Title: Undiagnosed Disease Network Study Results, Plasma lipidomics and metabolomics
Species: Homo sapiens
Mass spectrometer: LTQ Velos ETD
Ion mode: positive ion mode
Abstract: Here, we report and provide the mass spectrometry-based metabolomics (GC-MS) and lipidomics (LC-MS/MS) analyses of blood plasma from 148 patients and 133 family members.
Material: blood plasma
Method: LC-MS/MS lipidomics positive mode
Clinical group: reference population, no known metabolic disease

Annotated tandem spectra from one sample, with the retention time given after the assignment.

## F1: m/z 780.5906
91.0542,14% <C7H7+>
93.0698,11% <C7H9+>
95.0855,11% <C7H11+>
107.0856,9% <C8H11+>
117.0701,7% <C9H9+>
119.0858,18% <C9H11+>
121.1015,12% <C9H13+>
129.0550,14% <C6H9O3+>
131.0859,9% <C10H11+>
133.1015,14% <C10H13+>
145.1016,6% <C11H13+>
147.1173,8% <C11H15+>
157.1016,7% <C12H13+>
171.1173,7% <C13H15+>
203.1800,23% <C15H23+>
269.2270,10% <C20H29+>
322.3476,34% <C22H44N+>
323.3513,6%
361.2747,100% <C23H37O3+>
362.2782,19%
420.3251,47% <C22H47NO4P+>
421.3286,8%
## F2: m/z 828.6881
184.0745,100% <C5H15NO4P+>
566.5622,3%
632.7603,5%
633.7964,4%
768.7321,11%
769.7808,6%
798.4820,57%
799.4457,48%
800.3627,2%
810.2235,2%
810.9883,6%
811.7161,4%
818.9814,3%
## F3: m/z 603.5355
93.0700,8% <C7H9+>
95.0857,37% <C7H11+>
97.1013,22% <C7H13+>
107.0858,8% <C8H11+>
109.1015,27% <C8H13+>
111.0808,3% <C7H11O+>
111.1171,11% <C8H15+>
121.1016,29% <C9H13+>
123.1173,11% <C9H15+>
135.1174,31% <C10H15+>
137.1331,5% <C10H17+>
139.1123,4% <C9H15O+>
149.1332,17% <C11H17+>
153.1281,4% <C10H17O+>
163.1488,7% <C12H19+>
165.1645,6% <C12H21+>
177.1645,3% <C13H21+>
247.2430,18% <C18H31+>
265.2537,35% <C18H33O+>
266.2574,3%
339.2905,3% <C21H39O3+>
603.5369,100% <precursor>
## F4: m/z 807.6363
146.9825,15% <C2H5NaO4P+>
184.0741,2%
584.5791,3%
602.5900,2%
624.5712,100%
625.5751,30%
748.5648,30% <C42H80NNaO6P+>
749.5685,10%
807.6392,2% <precursor>
## F5: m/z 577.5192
93.0699,7% <C7H9+>
95.0855,58% <C7H11+>
97.1012,26% <C7H13+>
107.0857,7% <C8H11+>
109.1014,40% <C8H13+>
111.1170,11% <C8H15+>
121.1015,24% <C9H13+>
123.1171,20% <C9H15+>
125.1328,3% <C9H17+>
135.1172,25% <C10H15+>
137.1329,10% <C10H17+>
139.1122,3% <C9H15O+>
149.1330,12% <C11H17+>
151.1486,7% <C11H19+>
153.1277,3% <C10H17O+>
163.1487,5% <C12H19+>
165.1642,5% <C12H21+>
221.2269,3% <C16H29+>
239.2378,14% <C16H31O+>
247.2426,12% <C18H31+>
265.2533,20% <C18H33O+>
577.5208,100% <precursor>
## F6: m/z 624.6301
95.0857,2% <C7H11+>
238.2539,2% <C16H32N+>
256.2648,5% <C16H34NO+>
266.2854,18% <C18H36N+>
284.2961,36% <C18H38NO+>
285.2993,3%
302.3067,8% <C18H40NO2+>
340.3588,18% <C22H46NO+>
368.3904,2% <C24H50NO+>
588.6110,7% <C40H78NO+>
606.6208,100% <C40H80NO2+>
607.6245,21%
## F7: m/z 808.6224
91.0542,10% <C7H7+>
93.0699,7% <C7H9+>
95.0855,8% <C7H11+>
105.0700,8% <C8H9+>
107.0856,6% <C8H11+>
117.0701,5% <C9H9+>
119.0857,13% <C9H11+>
121.1014,8% <C9H13+>
129.0550,10% <C6H9O3+>
131.0859,7% <C10H11+>
133.1015,10% <C10H13+>
135.1172,4% <C10H15+>
145.1017,4% <C11H13+>
147.1172,6% <C11H15+>
157.1015,5% <C12H13+>
171.1173,5% <C13H15+>
184.0738,9% <C5H15NO4P+>
203.1800,18% <C15H23+>
269.2270,9% <C20H29+>
350.3788,25% <C24H48N+>
361.2747,100% <C23H37O3+>
448.3562,43% <C24H51NO4P+>
## F8: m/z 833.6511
146.9825,13% <C2H5NaO4P+>
610.5952,3%
628.6053,2%
650.5875,100%
651.5914,34%
774.5801,32% <C44H82NNaO6P+>
775.5844,12%
833.6564,3% <precursor>
## F9: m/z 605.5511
93.0700,3% <C7H9+>
95.0856,30% <C7H11+>
97.1013,16% <C7H13+>
107.0858,3% <C8H11+>
109.1015,22% <C8H13+>
111.1171,11% <C8H15+>
121.1016,13% <C9H13+>
123.1173,12% <C9H15+>
125.1331,2% <C9H17+>
135.1174,14% <C10H15+>
137.1330,6% <C10H17+>
149.1331,7% <C11H17+>
151.1486,4% <C11H19+>
153.1281,2% <C10H17O+>
163.1488,3% <C12H19+>
165.1644,3% <C12H21+>
177.1640,1% <C13H21+>
247.2428,7% <C18H31+>
249.2584,2% <C18H33+>
265.2536,18% <C18H33O+>
267.2692,7% <C18H35O+>
605.5523,100% <precursor>
## F10: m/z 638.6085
283.2642,100% <C18H35O2+>
311.2955,100% <C20H39O2+>
638.6110,48% <precursor>
## F11: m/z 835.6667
146.9824,11% <C2H5NaO4P+>
612.6108,2%
652.6027,100%
653.6078,13%
776.5958,39% <C44H84NNaO6P+>
777.6003,5%
835.6696,4% <precursor>
## F12: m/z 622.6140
101.9815,5%
109.1015,7% <C8H13+>
130.1569,5%
138.9200,4%
140.9219,5%
200.1112,5%
236.2383,15% <C16H30N+>
252.2688,11% <C17H34N+>
256.7490,6%
264.2688,100% <C18H34N+>
282.2802,35% <C18H36NO+>
300.2901,20% <C18H38NO2+>
317.3255,5%
350.8917,6%
380.4564,5%
408.1118,5%
420.0178,4%
438.1734,5%
539.4072,5%
565.7520,5%
604.5971,10%
622.6090,47% <precursor>
## F13: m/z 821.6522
146.9824,11% <C2H5NaO4P+>
598.5947,3%
616.6049,2%
638.5866,100%
639.5905,16%
762.5797,40% <C43H82NNaO6P+>
763.5834,7%
821.6539,3% <precursor>
## F14: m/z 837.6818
146.9825,13% <C2H5NaO4P+>
614.6259,3%
632.6376,2%
654.6190,100%
655.6220,28%
778.6113,43% <C44H86NNaO6P+>
779.6160,13%
837.6853,3% <precursor>
## F15: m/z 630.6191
250.2540,13% <C17H32N+>
252.2697,5% <C17H34N+>
262.2538,100% <C18H32N+>
263.2573,6%
264.2692,37% <C18H34N+>
265.2726,2%
280.2643,21% <C18H34NO+>
282.2801,8% <C18H36NO+>
368.3900,3%
612.6104,3%
630.6215,2% <precursor>
## F16: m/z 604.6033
236.2380,15% <C16H30N+>
250.2539,6% <C17H32N+>
252.2696,13% <C17H34N+>
254.2487,3%
264.2692,100% <C18H34N+>
265.2727,4%
282.2800,20% <C18H36NO+>
340.3584,2%
586.5942,2%
604.6055,2% <precursor>
## F17: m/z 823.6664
146.9823,12% <C2H5NaO4P+>
600.6099,2%
618.6205,2%
640.6024,100%
641.6060,15%
764.5956,44% <C43H84NNaO6P+>
765.5982,7%
823.6700,4% <precursor>
## F18: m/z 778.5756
91.0543,7% <C7H7+>
93.0699,5% <C7H9+>
95.0856,5% <C7H11+>
105.0701,5% <C8H9+>
107.0858,4% <C8H11+>
109.1014,3%
119.0859,6% <C9H11+>
120.9665,6%
121.1016,5% <C9H13+>
131.0861,4% <C10H11+>
133.1017,5% <C10H13+>
145.1018,4% <C11H13+>
146.9825,3%
164.0090,7%
184.0740,7% <C5H15NO4P+>
294.3165,14% <C20H40N+>
359.2592,5% <C23H35O3+>
387.2909,100% <C25H39O3+>
392.2940,23%
636.5436,3%
734.5209,7%
735.5256,3%

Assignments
F1 (780.5906): Composition C45H83NO7P+; not identified further. Class: Glycerophospholipids. Elutes at 23.03 min.
F2 (828.6881): ether phosphatidylcholine; PC O-40:2; C48H94NO7P; [M+H]+. Only the total of carbons and double bonds is known. Elutes at 24.16 min.
F3 (603.5355): Composition C39H71O4+; not identified further. Class: Glycerolipids. Elutes at 23.36 min.
F4 (807.6363): [M+Na]+ of SM 40:2;O2, C45H89N2O6P. Elutes at 22.20 min.
F5 (577.5192): Composition C37H69O4+; not identified further. Class: Glycerolipids. Elutes at 23.27 min.
F6 (624.6301): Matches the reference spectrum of Cer 40:0;O2: C40H81NO3, ion [M+H]+. (ceramide). Elutes at 24.76 min.
F7 (808.6224): Composition C47H87NO7P+; not identified further. Class: Glycerophospholipids. Elutes at 24.07 min.
F8 (833.6511): Likely formula C47H91N2O6P ([M+Na]+, ion C47H91N2NaO6P+). Class: Sphingolipids. Elutes at 22.12 min.
F9 (605.5511): Likely formula C39H74O5 ([M+H-H2O]+, ion C39H73O4+). Class: Glycerolipids. Elutes at 22.31 min.
F10 (638.6085): Composition C40H80NO4+; not identified further. Elutes at 23.69 min.
F11 (835.6667): [M+Na]+ of SM 42:2;O2, C47H93N2O6P. Elutes at 23.37 min.
F12 (622.6140): Level 3: Cer 18:1;O2/22:0 | C40H79NO3 | [M+H]+. Elutes at 24.48 min.
F13 (821.6522): Likely formula C46H91N2O6P ([M+Na]+, ion C46H91N2NaO6P+). Class: Sphingolipids. Elutes at 22.60 min.
F14 (837.6818): Likely formula C47H95N2O6P ([M+Na]+, ion C47H95N2NaO6P+). Class: Sphingolipids. Elutes at 24.20 min.
F15 (630.6191): Composition C42H80NO2+; not identified further. Class: Fatty Acyls. Elutes at 24.57 min.
F16 (604.6033): Cer 18:1;O2/22:0, C40H79NO3, [M+H-H2O]+; ceramide by its class-specific fragments. Elutes at 24.47 min.
F17 (823.6664): Likely formula C46H93N2O6P ([M+Na]+, ion C46H93N2NaO6P+). Class: Sphingolipids. Elutes at 23.74 min.
F18 (778.5756): Composition C45H81NO7P+; not identified further. Class: Glycerophospholipids. Elutes at 22.43 min.
